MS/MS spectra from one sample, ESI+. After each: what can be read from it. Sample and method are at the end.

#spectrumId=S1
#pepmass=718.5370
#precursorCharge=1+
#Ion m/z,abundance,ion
81.0700,20,C6H9+
83.0857,9,C6H11+
85.1013,6,C6H13+
95.0856,17,C7H11+
97.1012,7,C7H13+
107.0859,4,
109.1015,15,C8H13+
121.1014,7,C9H13+
123.1165,5,C9H15+
184.0729,8,C5H15NO4P+
270.7624,4,
577.5195,100,C37H69O4+ loss of C2H8NO4P
578.5248,50,
$$$$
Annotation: Composition C39H77NO8P+; not identified further. Class: Glycerophospholipids. (p = 1.00). tR 222 s.

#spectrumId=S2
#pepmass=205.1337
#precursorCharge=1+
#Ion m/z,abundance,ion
116.0526,4,
127.1041,2,
145.0765,2,C9H9N2+ loss of C3H8O
160.1124,4,C11H14N+ loss of CH3NO
187.1232,29,C12H15N2+ loss of H2O
188.1264,3,
205.1336,100,C12H17N2O+ (precursor)
$$$$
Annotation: Composition C12H17N2O+; not identified further. (p = 0.99). tR 218 s.

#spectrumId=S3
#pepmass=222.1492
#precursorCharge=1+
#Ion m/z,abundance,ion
111.9685,7,
112.9666,9,
119.0490,21,C8H7O+ loss of C5H13NO
158.9729,11,
162.1282,42,C11H16N+ loss of C2H4O2
163.1312,7,
164.1069,39,C10H14NO+ loss of C3H6O
175.9623,6,
178.1226,23,C11H16NO+ loss of C2H4O
204.1384,100,C13H18NO+ loss of H2O
205.1417,35,
205.1724,6,
206.1536,7,
222.1496,27,C13H20NO2+ (precursor)
$$$$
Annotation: Composition C13H20NO2+; not identified further. (p = 0.99). tR 219 s.

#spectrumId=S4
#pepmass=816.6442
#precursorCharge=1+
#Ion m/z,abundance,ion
81.0701,14,C6H9+
85.1013,6,C6H13+
86.0966,5,C5H12N+
95.0853,17,C7H11+
109.1013,5,C8H13+
121.1010,4,C9H13+
184.0734,100,C5H15NO4P+
185.0761,5,
384.9085,4,
434.2890,4,
435.7997,4,
675.6287,59,C44H83O4+ loss of C2H8NO4P
676.6312,37,
773.0937,4,
$$$$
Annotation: Composition C46H91NO8P+; not identified further. Class: Glycerophospholipids. (p = 1.00). tR 221 s.

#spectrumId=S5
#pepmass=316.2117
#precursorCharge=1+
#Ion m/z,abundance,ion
81.0700,7,C6H9+
84.0808,2,
88.0756,2,
102.0914,100,C5H12NO+
103.0948,7,
105.0699,2,
106.0862,2,
115.0389,3,
122.0967,5,C8H12N+ loss of C8H18O5
123.1168,22,C9H15+ loss of C7H15NO5
124.1202,2,
316.2118,53,C16H30NO5+ (precursor)
$$$$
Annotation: Ion C16H30NO5+, likely [M+H]+ of C16H29NO5; structure open. Class: Fatty Acyls. (p = 0.90). tR 219 s.
Chance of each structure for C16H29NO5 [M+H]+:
- COC(=O)CCC(=O)OCCN1C(C)(C)CC(O)CC1(C)C, p=11%
- CC1(C)CC(OC(=O)CCCC(=O)O)CC(C)(C)N1CCO (in silico), p=3%
- COC(=O)CCC(=O)OC1CC(C)(C)N(CCO)C(C)(C)C1 (in silico), p=3%
- something else, p=83%

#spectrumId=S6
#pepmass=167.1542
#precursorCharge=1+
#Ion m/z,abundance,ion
98.0966,1,
121.0840,1,
122.0962,1,C8H12N+ loss of C2H7N
124.1121,1,C8H14N+ loss of C2H5N
125.1073,14,C7H13N2+ loss of C3H6
126.1104,1,
126.1281,2,C8H16N+ loss of C2H3N
138.1148,1,
139.1230,3,C8H15N2+ loss of C2H4
167.1542,100,C10H19N2+ (precursor)
$$$$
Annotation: Composition C10H19N2+; not identified further. (p = 0.99). tR 197 s.

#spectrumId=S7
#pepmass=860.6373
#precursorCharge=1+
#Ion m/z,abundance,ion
81.0700,12,C6H9+
83.0858,11,C6H11+
88.0394,6,C3H6NO2+
95.0854,30,C7H11+
97.1013,7,C7H13+
109.1012,7,C8H13+
121.1012,5,C9H13+
131.8389,5,
317.0996,6,C10H22O9P+
449.8823,6,
637.0375,6,
675.6275,100,C44H83O4+ loss of C3H8NO6P
676.6340,49,C40H87NO4P+ loss of C7H4O6
$$$$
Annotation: PS 41:1, C47H90NO10P, [M+H]+; phosphatidylserine by its class-specific fragments. tR 238 s.

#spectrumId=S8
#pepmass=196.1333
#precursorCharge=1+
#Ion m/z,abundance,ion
113.9636,3,
121.0885,12,C8H11N+•
138.0915,7,C8H12NO+ loss of C3H6O
139.0757,11,C8H11O2+ loss of C3H7N
140.0701,5,C7H10NO2+ loss of C4H8
148.1395,2,
160.1125,12,C11H14N+ loss of 2 H2O
165.2023,2,
172.9708,2,
178.1226,100,C11H16NO+ loss of H2O
179.1270,17,
196.1332,67,C11H18NO2+ (precursor)
$$$$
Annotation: Composition C11H18NO2+; not identified further. (p = 1.00). tR 211 s.

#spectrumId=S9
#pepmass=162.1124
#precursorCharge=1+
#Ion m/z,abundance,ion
75.0636,3,
102.0550,100,C4H8NO2+ loss of C3H8O
103.0584,5,
107.8722,3,
109.9540,3,
120.0655,99,C4H10NO3+ loss of C3H6
121.0691,5,
122.0964,12,
144.1010,4,
156.8182,3,
162.1150,5,
$$$$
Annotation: Composition C7H16NO3+; not identified further. (p = 1.00). tR 208 s.

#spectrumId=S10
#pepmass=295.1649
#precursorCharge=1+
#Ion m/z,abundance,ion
85.9201,3,
86.0967,3,
91.0540,3,
119.0489,5,C8H7O+ loss of C7H16N2O3
136.0757,100,C8H10NO+ loss of C7H13NO3
137.0788,14,
156.9021,4,
203.0187,3,
275.1996,3,
$$$$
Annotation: H-Tyr-Leu-OH, CC(C)CC(NC(=O)C(N)Cc1ccc(O)cc1)C(=O)O or a close isomer (C15H22N2O4, [M+H]+). Class: Carboxylic acids and derivatives. (p = 0.94). tR 239 s.
Chance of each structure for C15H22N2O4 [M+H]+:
- H-Tyr-Leu-OH, CC(C)CC(NC(=O)C(N)Cc1ccc(O)cc1)C(=O)O, p=40%
- H-Tyr-Ile-OH, CCC(C)C(NC(=O)C(N)Cc1ccc(O)cc1)C(=O)O, p=9%
- something else, p=51%

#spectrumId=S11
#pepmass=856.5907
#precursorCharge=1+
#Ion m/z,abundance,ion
81.0701,8,C6H9+
83.0855,6,C6H11+
85.1012,6,C6H13+
95.0858,16,C7H11+
109.1010,5,C8H13+
111.1170,7,C8H15+
214.8961,5,
292.2993,10,C20H38N+
293.7785,5,
368.1794,5,
383.1902,5,C16H31O10+
415.7876,6,
579.5353,100,C37H71O4+
580.5355,42,
$$$$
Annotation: PI 34:0, C43H83O13P, [M+NH4]+; phosphatidylinositol by its class-specific fragments. tR 214 s.

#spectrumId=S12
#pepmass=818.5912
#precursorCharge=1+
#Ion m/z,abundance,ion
81.0700,12,C6H9+
83.0856,10,C6H11+
101.0180,5,
109.1013,9,C8H13+
124.9996,7,
132.9119,5,
184.0734,100,
185.0769,7,
329.2986,7,
406.7783,6,
512.6578,6,
633.5815,73,C41H77O4+ loss of C3H8NO6P
634.5840,40,
648.8741,7,
$$$$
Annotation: [M+H]+ of PS 38:1, C44H84NO10P (rule-based lipid annotation). tR 240 s.

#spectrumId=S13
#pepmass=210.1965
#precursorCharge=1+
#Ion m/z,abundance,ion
97.0762,4,
98.0965,8,C6H12N+ loss of C6H12N2
100.1122,10,C6H14N+ loss of C6H10N2
111.0923,6,C6H11N2+ loss of C6H13N
125.1071,11,C7H13N2+ loss of C5H11N
139.1230,100,C8H15N2+ loss of C4H9N
140.1263,11,
164.1188,7,
167.1544,67,C10H19N2+ loss of C2H5N
168.1581,9,
170.1159,2,
192.1145,2,
193.1706,3,
$$$$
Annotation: Composition C12H24N3+; not identified further. (p = 0.93). tR 209 s.

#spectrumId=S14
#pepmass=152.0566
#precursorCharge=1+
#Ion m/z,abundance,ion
85.9414,1,
110.0348,4,C4H4N3O+ loss of CH2N2
111.0554,1,
112.0504,22,C4H6N3O+ loss of CN2
128.0454,3,
134.0965,5,
135.0296,3,C5H3N4O+ loss of NH3
135.0997,1,
152.0567,100,C5H6N5O+ (precursor)
$$$$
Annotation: Composition C5H6N5O+; not identified further. (p = 1.00). tR 202 s.

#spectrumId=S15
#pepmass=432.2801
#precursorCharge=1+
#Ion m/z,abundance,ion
89.0598,100,C4H9O2+
119.0857,24,C9H11+
133.0859,66,C6H13O3+
135.0801,14,C9H11O+
378.8170,7,
415.2551,9,C18H39O10+ loss of NH3
$$$$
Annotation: Nonaethylene glycol, OCCOCCOCCOCCOCCOCCOCCOCCOCCO or a close isomer (C18H38O10, [M+NH4]+). Class: Organooxygen compounds. (p = 0.92). tR 209 s.
Chance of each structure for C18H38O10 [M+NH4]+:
- Nonaethylene glycol, OCCOCCOCCOCCOCCOCCOCCOCCOCCO, p=46%
- something else, p=54%

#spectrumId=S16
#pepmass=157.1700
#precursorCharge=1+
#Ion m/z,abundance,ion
85.1012,3,
86.0965,32,C5H12N+ loss of C4H9N
98.0964,14,C6H12N+ loss of C3H9N
101.1073,7,C5H13N2+ loss of C4H8
102.0549,13,
112.1120,100,C7H14N+ loss of C2H7N
113.1076,2,
114.0912,12,
130.1225,5,
141.1387,5,C8H17N2+ loss of CH4
157.1700,84,C9H21N2+ (precursor)
$$$$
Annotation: Composition C9H21N2+; not identified further. (p = 0.98). tR 198 s.

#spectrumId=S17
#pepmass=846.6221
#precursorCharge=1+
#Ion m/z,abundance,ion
81.0701,21,C6H9+
83.0858,12,C6H11+
85.1012,7,C6H13+
95.0856,31,C7H11+
97.1012,9,C7H13+
109.1014,7,C8H13+
111.1166,9,C8H15+
184.0736,33,
272.0405,7,
524.6429,6,
661.6153,100,C43H81O4+ loss of C3H8NO6P
662.6152,54,
662.7110,8,
772.1459,7,
$$$$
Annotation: Level 3: PS 40:1 | C46H88NO10P | [M+H]+. tR 237 s.

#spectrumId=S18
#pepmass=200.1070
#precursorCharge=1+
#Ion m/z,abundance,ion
80.0498,3,
100.0756,100,C5H10NO+ loss of C8H4
116.8542,3,
121.0647,18,C8H9O+ loss of C5H5N
123.0804,3,
128.1433,11,
142.1230,4,
149.9862,3,
156.0804,13,C11H10N+ loss of C2H4O
177.9816,3,
184.1689,4,
200.1070,65,C13H14NO+ (precursor)
$$$$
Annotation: Composition C13H14NO+; not identified further. (p = 0.92). tR 242 s.

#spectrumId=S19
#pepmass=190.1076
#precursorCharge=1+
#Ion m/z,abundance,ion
84.0445,83,C4H6NO+ loss of C4H10O3
84.0809,7,C5H10N+ loss of C3H6O4
85.0478,6,
102.0550,44,C4H8NO2+ loss of C4H8O2
122.0964,6,
130.0499,100,C5H8NO3+ loss of C3H8O
131.0530,17,
148.0605,58,C5H10NO4+ loss of C3H6
149.0637,4,
149.1575,3,
172.0967,21,C8H14NO3+ loss of H2O
177.9322,3,
$$$$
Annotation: Composition C8H16NO4+; not identified further. Class: Carboxylic acids and derivatives. (p = 1.00). tR 240 s.

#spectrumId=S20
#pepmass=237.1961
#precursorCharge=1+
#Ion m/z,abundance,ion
114.1277,3,C7H16N+ loss of C7H9NO
121.0643,4,C8H9O+ loss of C6H16N2
124.1119,23,C8H14N+ loss of C6H11NO
139.1232,5,C8H15N2+ loss of C6H10O
153.1388,7,C9H17N2+ loss of C5H8O
155.1467,3,
167.1544,8,C10H19N2+ loss of C4H6O
210.1966,6,
220.1363,4,
220.1716,5,
237.1962,100,C14H25N2O+ (precursor)
$$$$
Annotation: Ion C14H25N2O+, likely [M+H]+ of C14H24N2O; structure open. (p = 0.84). tR 220 s.

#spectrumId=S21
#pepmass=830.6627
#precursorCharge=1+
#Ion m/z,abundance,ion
81.0700,15,C6H9+
83.0856,14,C6H11+
85.1016,5,C6H13+
86.0965,6,C5H12N+
95.0855,19,C7H11+
97.1017,5,C7H13+
109.1012,6,C8H13+
111.1171,3,
121.1010,4,
124.9996,4,
184.0733,100,C5H15NO4P+
333.1823,4,
689.6443,62,C45H85O4+ loss of C2H8NO4P
690.6517,35,C41H89NO4P+ loss of C6H4O4
$$$$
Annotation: Composition C47H93NO8P+; not identified further. Class: Glycerophospholipids. (p = 0.99). tR 220 s.

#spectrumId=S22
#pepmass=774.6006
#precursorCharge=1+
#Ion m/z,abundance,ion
81.0699,8,C6H9+
83.0858,14,C6H11+
85.1011,5,C6H13+
95.0856,19,C7H11+
97.1010,5,C7H13+
111.1172,7,C8H15+
121.1015,6,C9H13+
135.1163,4,
271.2062,4,C19H27O+
336.1595,4,
439.0656,5,
544.2078,4,
633.5812,100,C41H77O4+ loss of C2H8NO4P
634.5878,51,C37H81NO4P+ loss of C6H4O4
$$$$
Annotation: phosphatidylethanolamine; PE 38:1; C43H84NO8P; [M+H]+. tR 222 s.

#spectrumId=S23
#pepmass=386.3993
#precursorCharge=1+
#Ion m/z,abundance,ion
94.0787,4,
246.2428,19,C14H32NO2+ loss of C10H20
276.9705,4,
386.3997,100,C24H52NO2+ (precursor)
$$$$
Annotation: Composition C24H52NO2+; not identified further. (p = 0.92). tR 206 s.
Chance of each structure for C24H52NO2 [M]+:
- didecyl-(2,3-dihydroxypropyl)-methylazanium, CCCCCCCCCC[N+](C)(CCCCCCCCCC)CC(O)CO, p=7%
- didecyl-bis(2-hydroxyethyl)azanium, CCCCCCCCCC[N+](CCO)(CCO)CCCCCCCCCC, p=3%
- something else, p=90%

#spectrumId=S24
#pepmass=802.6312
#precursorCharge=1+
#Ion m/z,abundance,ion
81.0701,16,C6H9+
83.0855,14,C6H11+
85.1013,7,C6H13+
86.0963,5,C5H12N+
95.0856,24,C7H11+
97.1011,6,C7H13+
109.1015,7,C8H13+
111.1170,4,C8H15+
121.1011,5,C9H13+
123.1169,4,C9H15+
184.0734,40,C5H15NO4P+
661.6143,100,C43H81O4+ loss of C2H8NO4P
662.6155,50,
774.1317,4,
$$$$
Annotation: Composition C45H89NO8P+; not identified further. Class: Glycerophospholipids. (p = 1.00). tR 220 s.

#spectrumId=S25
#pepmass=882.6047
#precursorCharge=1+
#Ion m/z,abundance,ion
77.8826,6,
81.0698,24,C6H9+
83.0856,10,C6H11+
95.0857,26,C7H11+
97.1013,7,C7H13+
109.1010,13,C8H13+
199.2066,6,C13H27O+
222.2677,7,
522.0984,7,
605.5518,100,C39H73O4+
606.5552,51,
$$$$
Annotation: Fragments are those of a phosphatidylinositol. Mass fits PI 36:1, C45H85O13P, as [M+NH4]+. tR 208 s.

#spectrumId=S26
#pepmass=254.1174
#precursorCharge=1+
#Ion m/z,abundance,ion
124.1119,2,
139.1232,5,
139.8900,3,
192.0808,28,C14H10N+ loss of C2H6O2
193.0850,4,
254.1173,100,C16H16NO2+ (precursor)
$$$$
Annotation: Composition C16H16NO2+; not identified further. (p = 0.95). tR 238 s.
Chance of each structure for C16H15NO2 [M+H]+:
- 5-methyl-3,4-diphenyl-4H-1,2-oxazol-5-ol, CC1(O)ON=C(c2ccccc2)C1c1ccccc1, p=35%
- something else, p=65%

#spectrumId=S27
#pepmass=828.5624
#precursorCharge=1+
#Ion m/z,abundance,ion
81.0701,11,C6H9+
83.0859,6,C6H11+
85.1015,8,C6H13+
95.0856,25,C7H11+
109.1009,8,C8H13+
184.0735,20,C5H15NO4P+
252.2684,9,C17H34N+
264.2685,63,C18H34N+
265.2727,8,
438.7319,6,
551.5032,100,C35H67O4+
552.5084,34,
631.6196,7,
687.6322,7,
$$$$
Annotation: Level 4: C41H83NO13P+. tR 216 s.

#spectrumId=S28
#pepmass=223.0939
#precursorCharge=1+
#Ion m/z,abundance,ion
112.0505,100,C4H6N3O+ loss of C4H5N3O
113.0537,6,
113.9636,20,
131.9742,7,
141.9585,14,
155.9745,7,
156.9825,2,
159.9691,17,
177.9561,5,
200.9720,6,
$$$$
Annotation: Composition C8H11N6O2+; not identified further. Class: Diazines. (p = 0.97). tR 202 s.

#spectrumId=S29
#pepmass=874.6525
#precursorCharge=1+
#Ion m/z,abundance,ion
76.0731,5,
81.0699,20,C6H9+
83.0856,12,C6H11+
95.0854,21,C7H11+
97.1013,9,C7H13+
109.1010,6,C8H13+
111.1170,8,C8H15+
149.8439,5,
151.9501,6,
165.8141,5,
633.7612,6,
689.6451,100,C45H85O4+ loss of C3H8NO6P
690.6399,34,C44H84NO4+ loss of C4H9O6P
$$$$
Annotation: phosphatidylserine; PS 42:1; C48H92NO10P; [M+H]+. tR 236 s.

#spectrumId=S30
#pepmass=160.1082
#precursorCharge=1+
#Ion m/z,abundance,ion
86.0601,6,C4H8NO+ loss of C2H6N2O
101.0597,100,C5H9O2+ loss of CH5N3
102.0558,3,
102.0631,9,
118.0864,8,C5H12NO2+ loss of CH2N2
120.0654,3,
144.0808,3,
160.1081,45,C6H14N3O2+ (precursor)
$$$$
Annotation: Ion C6H14N3O2+, likely [M+H]+ of C6H13N3O2; structure open. Class: Carboxylic acids and derivatives. (p = 0.95). tR 231 s.
Chance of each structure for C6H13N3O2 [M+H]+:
- Guanidinobutyric acid methyl ester, COC(=O)CCCNC(=N)N, p=36%
- delta-guanidinovaleric acid, N=C(N)NCCCCC(=O)O, p=7%
- something else, p=57%

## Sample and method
Organism or sample type: Homo sapiens
MS platform: Q Exactive
Clinical group: cystic fibrosis
Method: HILIC positive DDA Q Exactive
Treatment: tobramycin
Material: sputum
Extract: methanol, then water/methanol 4:1
Study: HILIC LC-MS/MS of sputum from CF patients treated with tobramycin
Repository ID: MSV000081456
